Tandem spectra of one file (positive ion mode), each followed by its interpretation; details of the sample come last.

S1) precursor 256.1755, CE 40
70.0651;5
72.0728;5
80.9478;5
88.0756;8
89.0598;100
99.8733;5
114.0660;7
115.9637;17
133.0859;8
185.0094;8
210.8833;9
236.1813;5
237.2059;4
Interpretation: The ion is C10H26NO6+. Another ion of the same compound would help confirm this.
Peak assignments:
- 133.0859 C6H13O3+
- 89.0598 C4H9O2+

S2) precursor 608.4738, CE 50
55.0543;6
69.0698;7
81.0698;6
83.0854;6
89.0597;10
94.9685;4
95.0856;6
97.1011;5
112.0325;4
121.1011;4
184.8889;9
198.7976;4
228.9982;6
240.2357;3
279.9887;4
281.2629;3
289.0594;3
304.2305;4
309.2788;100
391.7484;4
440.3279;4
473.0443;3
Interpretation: Ion C32H66NO9+, likely [M+NH4]+ of C32H62O9; structure open. Class: Fatty Acyls.
Peak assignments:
- 309.2788 C20H37O2+
- 121.1011 C9H13+
- 97.1011 C7H13+
- 95.0856 C7H11+
- 83.0854 C6H11+
- 81.0698 C6H9+
- 69.0698 C5H9+
- 55.0543 C4H7+
Structure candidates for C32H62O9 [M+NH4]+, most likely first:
- CCCCCCCCC=CCCCCCCCC(=O)OCCOCCOCCOCCOCCOCCOCCO (in silico): 0.18
- not listed: 0.82

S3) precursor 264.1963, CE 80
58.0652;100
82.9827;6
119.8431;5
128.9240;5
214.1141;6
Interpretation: Ion C16H26NO2+, likely [M+H]+ of C16H25NO2; structure open.
Peak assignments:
- 58.0652 C3H8N+
Structure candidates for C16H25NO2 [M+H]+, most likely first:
- Tramadol, COc1cccc(C2(O)CCCCC2CN(C)C)c1: 0.13
- Desvenlafaxine, CN(C)CC(c1ccc(O)cc1)C1(O)CCCCC1: 0.04
- not listed: 0.83

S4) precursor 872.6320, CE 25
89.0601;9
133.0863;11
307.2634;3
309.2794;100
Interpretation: Ion C44H90NO15+, likely [M+NH4]+ of C44H86O15; structure open.
Peak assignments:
- 309.2794 C20H37O2+
- 133.0863 C6H13O3+
- 89.0601 C4H9O2+
Structure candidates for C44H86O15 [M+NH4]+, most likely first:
- CCCCCCCCC=CCCCCCCCC(=O)OCCOCCOCCOCCOCCOCCOCCOCCOCCOCCOCCOCCOCCO (in silico): 0.20
- not listed: 0.80

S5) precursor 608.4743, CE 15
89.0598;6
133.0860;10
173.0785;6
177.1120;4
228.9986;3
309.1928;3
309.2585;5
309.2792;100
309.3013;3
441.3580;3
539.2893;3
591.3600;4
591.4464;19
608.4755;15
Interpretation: Ion C32H66NO9+, likely [M+NH4]+ of C32H62O9; structure open. Class: Fatty Acyls.
Peak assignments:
- 608.4755 precursor
- 591.4464 C32H63O9+
- 309.2792 C20H37O2+
- 309.2585 C23H33+
Structure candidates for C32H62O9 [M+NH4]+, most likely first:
- CCCCCCCCC=CCCCCCCCC(=O)OCCOCCOCCOCCOCCOCCOCCO (in silico): 0.16
- not listed: 0.84

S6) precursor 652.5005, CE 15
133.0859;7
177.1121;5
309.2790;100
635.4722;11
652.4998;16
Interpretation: Ion C34H70NO10+, likely [M+NH4]+ of C34H66O10; structure open.
Peak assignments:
- 652.4998 precursor
- 635.4722 C34H67O10+
- 309.2790 C20H37O2+
Structure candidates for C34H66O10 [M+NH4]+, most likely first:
- CCCCCCCCC=CCCCCCCCC(=O)OCCOCCOCCOCCOCCOCCOCCOCCO: 0.46
- not listed: 0.54

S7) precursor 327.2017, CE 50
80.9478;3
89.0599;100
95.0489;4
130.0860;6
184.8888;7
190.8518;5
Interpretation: [M+H]+ of C14H30O8: heptaethylene glycol, OCCOCCOCCOCCOCCOCCOCCO. Class: Organooxygen compounds.
Peak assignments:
- 89.0599 C4H9O2+ (*CCOCCO)
Structure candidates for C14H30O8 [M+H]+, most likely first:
- heptaethylene glycol, OCCOCCOCCOCCOCCOCCOCCO: 1.00
- not listed: 0.00

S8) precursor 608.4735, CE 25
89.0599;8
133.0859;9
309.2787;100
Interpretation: Ion C32H66NO9+, likely [M+NH4]+ of C32H62O9; structure open.
Peak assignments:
- 309.2787 C20H37O2+
Structure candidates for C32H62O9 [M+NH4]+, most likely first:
- CCCCCCCCC=CCCCCCCCC(=O)OCCOCCOCCOCCOCCOCCOCCO (in silico): 0.21
- not listed: 0.79

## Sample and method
Study organism: Homo sapiens
Dataset: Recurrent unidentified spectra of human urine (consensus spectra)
